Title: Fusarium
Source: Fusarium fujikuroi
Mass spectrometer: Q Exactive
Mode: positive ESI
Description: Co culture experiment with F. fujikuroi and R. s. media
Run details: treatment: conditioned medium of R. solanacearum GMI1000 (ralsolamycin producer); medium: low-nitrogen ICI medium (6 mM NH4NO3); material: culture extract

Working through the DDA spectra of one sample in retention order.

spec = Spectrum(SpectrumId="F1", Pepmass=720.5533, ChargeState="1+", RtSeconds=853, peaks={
    57.0345: 4,
    57.0711: 41,
    59.0503: 4,
    67.0553: (15, "C5H7+"),
    69.0709: (12, "C5H9+"),
    71.0865: (56, "C5H11+"),
    81.0708: (30, "C6H9+"),
    83.0864: (34, "C6H11+"),
    85.1021: (42, "C6H13+"),
    87.0448: (12, "C4H7O2+"),
    89.0605: 11,
    95.0863: (47, "C7H11+"),
    97.1020: (26, "C7H13+"),
    99.1174: (5, "C7H15+"),
    100.1128: (16, "C6H14N+"),
    109.1019: (25, "C8H13+"),
    111.1172: (9, "C8H15+"),
    115.0759: 4,
    117.0551: (18, "C5H9O3+"),
    123.1172: (17, "C9H15+"),
    126.0667: 11,
    135.0809: (27, "C9H11O+"),
    137.1325: (5, "C10H17+"),
    143.0936: 16,
    173.0962: (10, "C12H13O+"),
    184.0741: (16, "C5H15NO4P+"),
    209.1178: (9, "C12H17O3+"),
    227.0838: (24, "C11H16O3P+"),
    239.2374: (17, "C16H31O+"),
    267.2681: (9, "C18H35O+"),
    282.2789: (13, "C18H36NO+"),
    313.2742: (8, "C19H37O3+"),
    577.5185: (11, "C37H69O4+ (loss of C2H10NO4P)"),
    578.5209: 10,
    579.5350: (100, "C37H71O4+ (loss of C2H8NO4P)"),
    580.5397: 44
})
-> Ion formula C39H79NO8P+; adduct and structure open. Class: Glycerophospholipids. Estimated probability 1.00.

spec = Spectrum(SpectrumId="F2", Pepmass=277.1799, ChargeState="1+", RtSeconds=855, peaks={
    57.0710: 2,
    67.0552: 1,
    72.0454: 2,
    81.0708: 2,
    95.0863: 2,
    105.0706: 1,
    109.1017: 1,
    149.0235: 1,
    163.1118: (10, "C11H15O+ (loss of C6H10O2)"),
    219.1746: (100, "C15H23O+ (loss of C2H2O2)"),
    220.1779: 9,
    222.1490: 7,
    235.1693: (30, "C15H23O2+ (loss of C2H2O)"),
    236.1727: 5,
    261.1850: 1,
    277.1800: (36, "C17H25O3+ precursor")
})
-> Ion formula C17H25O3+; adduct and structure open. Estimated probability 0.90.

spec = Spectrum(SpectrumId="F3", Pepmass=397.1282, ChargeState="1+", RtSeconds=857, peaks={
    57.0710: 3,
    83.0863: 3,
    100.1128: 4,
    101.0969: 3,
    105.0704: 2,
    165.0548: (24, "C9H9O3+"),
    165.0912: (20, "C10H13O2+"),
    166.0581: 3,
    166.0947: 2,
    175.0756: (34, "C11H11O2+"),
    176.0789: 4,
    184.0737: 1,
    191.0343: 3,
    199.0732: 4,
    203.0706: (100, "C12H11O3+ (loss of C10H10O4)"),
    204.0740: 13,
    205.0884: 2,
    231.0653: (31, "C13H11O4+ (loss of C9H10O3)"),
    232.0689: 5,
    233.0458: 2,
    233.0811: (4, "C13H13O4+ (loss of C9H8O3)"),
    249.0752: 2,
    277.0702: 2,
    282.2296: 3,
    323.1274: 1,
    324.1001: 1,
    337.1069: (4, "C20H17O5+ (loss of C2H4O2)"),
    338.1112: 1,
    351.1228: (5, "C21H19O5+ (loss of CH2O2)"),
    352.1238: 1,
    353.1383: (7, "C21H21O5+ (loss of CO2)"),
    354.1414: 2,
    369.0594: 2,
    378.2657: 2,
    379.1179: (4, "C22H19O6+ (loss of H2O)"),
    380.1210: 1
})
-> Ion formula C22H21O7+; adduct and structure open. Estimated probability 0.99.

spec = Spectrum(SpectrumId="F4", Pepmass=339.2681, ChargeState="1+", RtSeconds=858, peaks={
    57.0710: (6, "C4H9+"),
    60.0454: 4,
    69.0709: 4,
    71.0867: 4,
    81.0708: (8, "C6H9+"),
    83.0865: (5, "C6H11+"),
    86.0607: 10,
    89.0605: 7,
    95.0863: (11, "C7H11+"),
    97.1020: 4,
    105.0706: (100, "C8H9+"),
    107.0858: (6, "C8H11+"),
    109.0289: 4,
    109.1019: (7, "C8H13+"),
    119.0860: (5, "C9H11+"),
    121.0651: (8, "C8H9O+"),
    121.1019: (6, "C9H13+"),
    123.1173: (5, "C9H15+"),
    125.0966: 4,
    133.1015: 3,
    135.1172: (7, "C10H15+"),
    145.1015: 3,
    149.1329: 3,
    159.1169: 4,
    161.1325: (5, "C12H17+ (loss of C12H18O)"),
    165.0911: 4,
    203.1802: (6, "C15H23+ (loss of C9H12O)"),
    213.1651: 3,
    225.1635: 3,
    229.1588: 3,
    241.1941: 4,
    256.2638: 6,
    299.1649: 10,
    321.2580: (26, "C24H33+ (loss of H2O)"),
    322.2624: 9,
    339.2685: (39, "C24H35O+ precursor")
})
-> Tentative composition C24H35O+. Estimated probability 0.88.

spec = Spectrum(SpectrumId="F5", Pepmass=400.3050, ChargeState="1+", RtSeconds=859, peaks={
    55.0554: (6, "C4H7+"),
    57.0710: (73, "C4H9+"),
    58.0745: 4,
    59.0503: 3,
    71.0866: (4, "C5H11+"),
    73.0296: (5, "C3H5O2+"),
    83.0864: (16, "C6H11+"),
    86.0611: 8,
    87.0450: (5, "C4H7O2+"),
    89.0605: 96,
    90.0641: 5,
    98.9849: 7,
    100.1129: 7,
    101.0608: 4,
    101.0968: (27, "C6H13O+"),
    105.0705: (5, "C8H9+"),
    121.0652: (69, "C8H9O+"),
    122.0685: 5,
    133.0864: 54,
    143.0105: 8,
    147.0804: (7, "C10H11O+"),
    165.0912: (77, "C10H13O2+"),
    166.0943: 8,
    177.1125: 13,
    183.1017: (9, "C10H15O3+"),
    184.0735: 5,
    199.0734: 29,
    209.1176: (24, "C12H17O3+ (loss of C10H25NO2)"),
    227.1273: (6, "C12H19O4+ (loss of C10H23NO)"),
    233.1900: 10,
    271.1540: (100, "C14H23O5+ (loss of C8H19N)"),
    272.1574: 16,
    277.2165: 13,
    311.2946: (26, "C20H39O2+ (loss of C2H3NO3)"),
    312.2972: 6,
    398.2402: 4
})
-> Ion formula C22H42NO5+; adduct and structure open. Class: Benzene and substituted derivatives. Estimated probability 1.00.

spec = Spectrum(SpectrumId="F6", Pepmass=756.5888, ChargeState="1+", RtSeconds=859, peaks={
    55.0552: (9, "C4H7+"),
    57.0345: (11, "C3H5O+"),
    57.0710: (30, "C4H9+"),
    67.0552: (23, "C5H7+"),
    69.0709: (29, "C5H9+"),
    71.0866: (36, "C5H11+"),
    73.0657: (9, "C4H9O+"),
    79.0550: (7, "C6H7+"),
    81.0708: (28, "C6H9+"),
    83.0865: (24, "C6H11+"),
    85.1020: (27, "C6H13+"),
    89.0605: 16,
    91.0548: 4,
    93.0706: (9, "C7H9+"),
    95.0863: (37, "C7H11+"),
    97.0652: (8, "C6H9O+"),
    97.1020: (23, "C7H13+"),
    105.0704: (6, "C8H9+"),
    107.0860: (8, "C8H11+"),
    109.1018: (18, "C8H13+"),
    111.1174: (12, "C8H15+"),
    117.0547: 3,
    121.1016: (12, "C9H13+"),
    123.1171: (12, "C9H15+"),
    135.1171: (11, "C10H15+"),
    149.1324: (8, "C11H17+"),
    163.1485: 3,
    184.0738: (15, "C5H15NO4P+"),
    276.2693: (8, "C19H34N+"),
    292.3005: (15, "C20H38N+"),
    363.2894: 4,
    367.3207: (100, "C23H43O3+"),
    368.3239: 28,
    390.2765: (16, "C20H41NO4P+"),
    487.3361: 15,
    542.3438: 11
})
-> C43H83NO7P+; most likely C43H82NO7P as [M+H]+. No structure assigned. Class: Glycerophospholipids. Estimated probability 0.98.

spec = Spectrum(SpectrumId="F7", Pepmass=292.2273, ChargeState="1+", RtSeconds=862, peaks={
    57.0709: 1,
    71.0866: (6, "C5H11+"),
    81.0707: 2,
    86.0609: (8, "C4H8NO+"),
    95.0863: (5, "C7H11+ (loss of C11H19NO2)"),
    105.0705: (52, "C8H9+ (loss of C10H21NO2)"),
    106.0739: 4,
    107.0863: 1,
    109.1018: 4,
    121.1016: 2,
    123.1173: 3,
    135.1177: 1,
    137.1324: 1,
    149.1327: (4, "C11H17+ (loss of C7H13NO2)"),
    161.1326: 1,
    163.1482: 4,
    177.1640: 3,
    233.1901: (100, "C16H25O+ (loss of C2H5NO)"),
    234.1934: 19,
    235.1961: 1,
    273.2578: 3
})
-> Ion formula C18H30NO2+; adduct and structure open. Estimated probability 0.99.

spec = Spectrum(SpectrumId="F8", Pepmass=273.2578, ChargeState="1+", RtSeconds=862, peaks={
    69.0709: (14, "C5H9+"),
    73.0658: 6,
    81.0708: (17, "C6H9+ (loss of C14H24)"),
    83.0863: (8, "C6H11+ (loss of C14H22)"),
    93.0708: (5, "C7H9+ (loss of C13H24)"),
    95.0863: (49, "C7H11+ (loss of C13H22)"),
    97.0656: 4,
    97.1021: (9, "C7H13+ (loss of C13H20)"),
    101.0603: 4,
    105.0706: (8, "C8H9+ (loss of C12H24)"),
    107.0861: (15, "C8H11+ (loss of C12H22)"),
    109.1017: (43, "C8H13+ (loss of C12H20)"),
    111.1174: (12, "C8H15+ (loss of C12H18)"),
    121.1017: (18, "C9H13+ (loss of C11H20)"),
    123.1174: (29, "C9H15+ (loss of C11H18)"),
    124.1210: 4,
    125.1334: (4, "C9H17+ (loss of C11H16)"),
    135.1173: (20, "C10H15+ (loss of C10H18)"),
    137.1329: (15, "C10H17+ (loss of C10H16)"),
    147.1175: (4, "C11H15+ (loss of C9H18)"),
    149.1328: (61, "C11H17+ (loss of C9H16)"),
    150.1362: 8,
    151.1484: (6, "C11H19+ (loss of C9H14)"),
    161.1323: (5, "C12H17+ (loss of C8H16)"),
    163.1482: (77, "C12H19+ (loss of C8H14)"),
    164.1517: 10,
    175.1485: (11, "C13H19+ (loss of C7H14)"),
    177.1641: (39, "C13H21+ (loss of C7H12)"),
    178.1673: 6,
    189.1641: (12, "C14H21+ (loss of C6H12)"),
    191.1798: (16, "C14H23+ (loss of C6H10)"),
    203.1799: (19, "C15H23+ (loss of C5H10)"),
    204.1839: 4,
    217.1953: (20, "C16H25+ (loss of C4H8)"),
    218.1982: 4,
    273.2578: (100, "C20H33+ precursor")
})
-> Ion formula C20H33+; adduct and structure open. Estimated probability 1.00.

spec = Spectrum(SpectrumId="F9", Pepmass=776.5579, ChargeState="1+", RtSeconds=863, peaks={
    57.0347: 14,
    57.0712: 24,
    67.0553: (62, "C5H7+"),
    69.0345: (12, "C4H5O+"),
    69.0709: (31, "C5H9+"),
    71.0866: (26, "C5H11+"),
    79.0553: (46, "C6H7+"),
    81.0709: (55, "C6H9+"),
    83.0865: (28, "C6H11+"),
    85.1020: (19, "C6H13+"),
    89.0606: 43,
    91.0551: (35, "C7H7+"),
    93.0708: (45, "C7H9+"),
    95.0864: (49, "C7H11+"),
    97.0655: (17, "C6H9O+"),
    97.1023: (14, "C7H13+"),
    105.0705: (32, "C8H9+"),
    107.0862: (31, "C8H11+"),
    109.1016: (30, "C8H13+"),
    117.0702: (20, "C9H9+"),
    119.0864: (34, "C9H11+"),
    121.1012: (28, "C9H13+"),
    131.0858: (23, "C10H11+"),
    133.0861: 21,
    133.1017: (21, "C10H13+"),
    135.0808: (18, "C9H11O+"),
    135.1174: (13, "C10H15+"),
    145.1014: (17, "C11H13+"),
    164.0080: 12,
    184.0738: (97, "C5H15NO4P+"),
    294.3161: (31, "C20H40N+"),
    307.2976: 26,
    385.2734: 100,
    386.2781: 29,
    387.2870: 14,
    392.2919: (34, "C20H43NO4P+")
})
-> Ion formula C45H79NO7P+; adduct and structure open. Class: Glycerophospholipids. Estimated probability 1.00.

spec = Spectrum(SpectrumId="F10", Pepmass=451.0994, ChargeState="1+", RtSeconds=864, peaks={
    57.0710: (10, "C4H9+"),
    69.0710: 1,
    71.0866: (19, "C5H11+"),
    73.0294: 2,
    73.0657: 4,
    74.0974: 11,
    85.1020: (10, "C6H13+"),
    87.0448: (4, "C4H7O2+"),
    89.0606: (23, "C4H9O2+"),
    100.1128: 6,
    101.0604: 3,
    105.0705: (10, "C8H9+"),
    109.1013: 1,
    115.0756: 3,
    121.0652: (9, "C8H9O+"),
    133.0865: (9, "C6H13O3+"),
    135.0807: 1,
    165.0915: 3,
    177.1131: 1,
    199.0967: (5, "C10H15O4+"),
    227.1270: 1,
    247.2057: 1,
    291.2325: 1,
    355.2625: 3,
    373.0318: 100,
    374.0352: 22,
    375.0373: 2,
    377.0653: 6,
    391.0426: (10, "C19H12NaO8+ (loss of C3H8O)"),
    391.2802: 1,
    419.0737: (55, "C21H16NaO8+ (loss of CH4O)"),
    420.0770: 14,
    421.0777: 2,
    449.2869: 4,
    449.3530: 4,
    451.0986: (6, "C22H20NaO9+ precursor")
})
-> C22H20NaO9+; most likely C22H20O9 as [M+Na]+. No structure assigned. Estimated probability 0.96.

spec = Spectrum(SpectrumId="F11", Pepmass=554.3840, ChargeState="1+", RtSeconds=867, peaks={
    71.0865: 4,
    87.0449: (13, "C4H7O2+"),
    89.0605: 7,
    105.0377: 4,
    105.0705: (100, "C8H9+"),
    106.0739: 7,
    107.0861: 4,
    109.1017: 4,
    135.1171: (4, "C10H15+"),
    147.1167: 4,
    161.1326: (4, "C12H17+"),
    180.1022: (41, "C10H14NO2+"),
    181.1057: 4,
    199.1485: 4,
    201.1641: (4, "C15H21+"),
    211.1483: (5, "C16H19+"),
    213.1638: (4, "C16H21+"),
    215.1797: (9, "C16H23+"),
    225.1637: (4, "C17H21+"),
    227.1796: (4, "C17H23+"),
    229.1589: (7, "C16H21O+"),
    243.1743: 4,
    253.1950: 4,
    262.1439: (5, "C15H20NO3+"),
    321.2579: (21, "C24H33+"),
    322.2615: 6,
    337.2524: (6, "C24H33O+"),
    339.2684: (28, "C24H35O+"),
    340.2724: 7,
    355.2632: (6, "C24H35O2+ (loss of C10H17NO3)"),
    363.3045: (12, "C27H39+ (loss of C7H13NO5)"),
    423.3254: (11, "C29H43O2+ (loss of C5H9NO3)"),
    441.3366: (18, "C29H45O3+ (loss of C5H7NO2)"),
    442.3402: 6,
    518.3624: (15, "C34H48NO3+ (loss of 2 H2O)"),
    519.3655: 6
})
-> C34H52NO5+; most likely C34H51NO5 as [M+H]+. No structure assigned. Class: Steroids and steroid derivatives. Estimated probability 0.92.
Chance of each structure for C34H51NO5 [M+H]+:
CC(CCC(=O)NCC(=O)OCCc1ccccc1)C1CCC2C3CCC4CC(O)CCC4(C)C3CC(O)C12C (in silico): 0.11
CC(CCC(=O)NCC(=O)OCCc1ccccc1)C1CCC2C3C(O)CC4CCCCC4(C)C3CC(O)C12C (in silico): 0.03
none of these: 0.86

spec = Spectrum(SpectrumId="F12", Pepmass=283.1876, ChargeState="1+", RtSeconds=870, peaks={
    55.0554: (6, "C4H7+"),
    57.0710: (5, "C4H9+"),
    60.0454: 3,
    67.0553: (16, "C5H7+"),
    69.0709: (19, "C5H9+"),
    71.0866: (7, "C5H11+"),
    73.0294: (4, "C3H5O2+"),
    73.0658: (7, "C4H9O+"),
    81.0708: (91, "C6H9+"),
    83.0864: (22, "C6H11+"),
    85.1018: (5, "C6H13+ (loss of C8H15NaO4)"),
    89.0606: 12,
    93.0708: (4, "C7H9+ (loss of C7H19NaO4)"),
    95.0863: (89, "C7H11+ (loss of C7H17NaO4)"),
    97.1019: (11, "C7H13+ (loss of C7H15NaO4)"),
    100.1127: 2,
    101.0608: 3,
    105.0706: (9, "C8H9+ (loss of C6H19NaO4)"),
    107.0864: 4,
    109.1017: (100, "C8H13+ (loss of C6H15NaO4)"),
    111.1174: 3,
    113.0966: 3,
    121.1016: 3,
    123.1173: (25, "C9H15+ (loss of C5H13NaO4)"),
    130.0655: 4,
    133.0863: 7,
    133.1016: 3,
    135.1172: (4, "C10H15+ (loss of C4H13NaO4)"),
    149.1333: (10, "C11H17+ (loss of C3H11NaO4)"),
    159.1172: (4, "C12H15+ (loss of C2H13NaO4)"),
    165.1639: (18, "C12H21+ (loss of C2H7NaO4)"),
    193.0859: 10,
    195.1380: (5, "C12H19O2+ (loss of C2H9NaO2)"),
    211.0969: 4,
    231.9005: 2,
    283.1883: (57, "C14H28NaO4+ precursor")
})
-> C14H28NaO4+; most likely C14H28O4 as [M+Na]+. No structure assigned. Estimated probability 0.93.

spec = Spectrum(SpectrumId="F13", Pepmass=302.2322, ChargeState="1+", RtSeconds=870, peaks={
    55.0554: 5,
    57.0709: 4,
    67.0552: (8, "C5H7+"),
    69.0708: (13, "C5H9+"),
    71.0865: (6, "C5H11+"),
    81.0708: (84, "C6H9+"),
    82.0742: 5,
    83.0499: 1,
    83.0864: (19, "C6H11+"),
    85.1019: 1,
    86.0608: 1,
    89.0607: 6,
    95.0863: (77, "C7H11+"),
    96.0896: 7,
    97.0655: 1,
    97.1019: (7, "C7H13+"),
    101.0605: 1,
    102.0919: 1,
    105.0708: (6, "C8H9+ (loss of C8H23NO4)"),
    107.0859: 1,
    109.1017: (100, "C8H13+ (loss of C8H19NO4)"),
    110.1051: 10,
    113.0597: (5, "C6H9O2+ (loss of C10H23NO2)"),
    113.0966: 3,
    120.0812: 7,
    121.1015: 1,
    123.1173: (25, "C9H15+ (loss of C7H17NO4)"),
    124.1204: 1,
    125.0965: 1,
    133.0864: 4,
    135.1169: 2,
    153.1274: 1,
    165.1639: (29, "C12H21+ (loss of C4H11NO4)"),
    166.1678: 5,
    261.1231: 16,
    262.1263: 3
})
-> C16H32NO4+; most likely C16H28O4 as [M+NH4]+. No structure assigned. Estimated probability 0.97.

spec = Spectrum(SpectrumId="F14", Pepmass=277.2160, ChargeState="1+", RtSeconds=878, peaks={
    57.0711: 2,
    60.0454: 1,
    67.0552: 2,
    69.0709: 2,
    71.0866: 2,
    72.0455: 2,
    81.0708: 4,
    83.0865: 1,
    87.0449: (11, "C4H7O2+ (loss of C14H22)"),
    93.0707: 3,
    95.0862: 3,
    105.0705: 2,
    107.0860: 4,
    109.1018: 2,
    119.0863: 1,
    121.1018: 2,
    135.1174: 2,
    147.1173: 1,
    149.0237: 5,
    149.1327: 2,
    157.0500: 1,
    161.1326: 2,
    163.1119: (10, "C11H15O+ (loss of C7H14O)"),
    163.1478: 2,
    164.1155: 1,
    219.1746: (100, "C15H23O+ (loss of C3H6O)"),
    220.1780: 13,
    222.1488: 6,
    235.1690: 3,
    261.1848: 3,
    277.2165: (8, "C18H29O2+ precursor")
})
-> Ion formula C18H29O2+; adduct and structure open. Estimated probability 1.00.

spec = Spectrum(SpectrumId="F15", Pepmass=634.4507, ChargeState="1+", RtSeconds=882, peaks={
    57.0347: 4,
    57.0711: 10,
    59.0503: (20, "C3H7O+"),
    60.0569: 3,
    71.0866: (38, "C5H11+"),
    73.0294: (16, "C3H5O2+"),
    73.0659: (5, "C4H9O+"),
    83.0864: (7, "C6H11+"),
    87.0449: (54, "C4H7O2+"),
    89.0606: (100, "C4H9O2+"),
    90.0924: 10,
    100.1128: 70,
    101.0607: 4,
    105.0708: (5, "C8H9+"),
    115.0757: (19, "C6H11O2+"),
    117.0552: 3,
    121.0654: (23, "C8H9O+"),
    131.0710: 3,
    133.0865: (68, "C6H13O3+"),
    135.0806: (4, "C9H11O+"),
    147.0808: (8, "C10H11O+"),
    165.0903: 17,
    173.0969: (9, "C12H13O+"),
    177.1130: (13, "C8H17O4+"),
    209.1165: 6,
    247.2051: (28, "C17H27O+"),
    248.2101: 3,
    282.1820: 4,
    282.2798: (9, "C18H36NO+"),
    291.2322: (35, "C19H31O2+"),
    292.2353: 4,
    299.3053: 3,
    310.1772: 3,
    357.2787: 4,
    574.3538: 3,
    597.2817: 3
})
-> Ion formula C33H64NO10+; adduct and structure open. Estimated probability 1.00.

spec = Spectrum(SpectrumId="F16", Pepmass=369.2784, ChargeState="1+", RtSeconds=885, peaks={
    69.0707: (9, "C5H9+"),
    73.0657: (9, "C4H9O+"),
    81.0709: (25, "C6H9+"),
    83.0861: (13, "C6H11+"),
    89.0605: 17,
    91.0586: 19,
    93.0705: (9, "C7H9+"),
    95.0863: (25, "C7H11+"),
    100.1128: 15,
    105.0704: (15, "C8H9+"),
    107.0859: (17, "C8H11+"),
    109.1018: (23, "C8H13+"),
    115.0760: (21, "C6H11O2+"),
    119.0855: (10, "C9H11+"),
    121.1017: (15, "C9H13+"),
    123.0810: (9, "C8H11O+"),
    123.1169: (10, "C9H15+"),
    135.1174: (14, "C10H15+"),
    145.1011: (12, "C11H13+"),
    147.1169: (25, "C11H15+"),
    149.1323: (13, "C11H17+"),
    159.1166: (17, "C12H15+"),
    161.1327: (17, "C12H17+"),
    179.0859: (9, "C14H11+ (loss of C11H26O2)"),
    199.1489: (16, "C15H19+ (loss of C10H18O2)"),
    209.1322: (9, "C16H17+ (loss of C9H20O2)"),
    213.1645: (24, "C16H21+ (loss of C9H16O2)"),
    227.1429: (12, "C16H19O+ (loss of C9H18O)"),
    227.1790: (12, "C17H23+ (loss of C8H14O2)"),
    241.1944: 9,
    275.2006: (10, "C18H27O2+ (loss of C7H10)"),
    285.0109: 20,
    319.2424: (15, "C24H31+ (loss of CH6O2)"),
    337.2510: 13,
    341.0659: 12,
    369.2789: (100, "C25H37O2+ precursor")
})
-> Ion formula C25H37O2+; adduct and structure open. Class: Steroids and steroid derivatives. Estimated probability 1.00.

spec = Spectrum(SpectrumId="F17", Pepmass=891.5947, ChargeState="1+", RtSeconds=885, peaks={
    264.2690: 1,
    397.2713: (24, "C24H38NaO3+"),
    398.2744: 6,
    457.2923: 100,
    458.2956: 29,
    459.2995: 3
})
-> Ion formula C52H84NaO10+; adduct and structure open. Estimated probability 0.98.

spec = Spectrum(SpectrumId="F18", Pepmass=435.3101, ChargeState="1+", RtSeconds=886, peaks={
    57.0710: 3,
    71.0865: (7, "C5H11+"),
    81.0708: (8, "C6H9+"),
    85.1019: (4, "C6H13+"),
    89.0606: 9,
    93.0707: 3,
    95.0863: (6, "C7H11+"),
    107.0861: (4, "C8H11+"),
    109.1017: (6, "C8H13+"),
    121.0653: 3,
    121.1016: (5, "C9H13+"),
    133.0864: 4,
    135.1172: (10, "C10H15+"),
    147.1171: (6, "C11H15+"),
    149.1327: (10, "C11H17+"),
    161.1326: (7, "C12H17+"),
    163.1481: (6, "C12H19+"),
    167.1064: 4,
    175.1484: (7, "C13H19+"),
    181.1225: 4,
    189.1643: (4, "C14H21+"),
    195.1384: (9, "C12H19O2+"),
    201.1641: (4, "C15H21+"),
    215.1797: (12, "C16H23+"),
    221.1537: (11, "C14H21O2+"),
    229.1949: (6, "C17H25+"),
    235.1694: (4, "C15H23O2+"),
    243.2107: (6, "C18H27+ (loss of C8H16O5)"),
    247.1691: (11, "C16H23O2+ (loss of C10H20O3)"),
    249.1851: 3,
    261.1849: (7, "C17H25O2+ (loss of C9H18O3)"),
    275.2007: (9, "C18H27O2+ (loss of C8H16O3)"),
    321.2576: (7, "C24H33+ (loss of C2H10O5)"),
    339.2686: (9, "C24H35O+ (loss of C2H8O4)"),
    357.2787: (100, "C24H37O2+ (loss of C2H6O3)"),
    358.2820: 29
})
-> Ion formula C26H43O5+; adduct and structure open. Class: Steroids and steroid derivatives. Estimated probability 0.94.
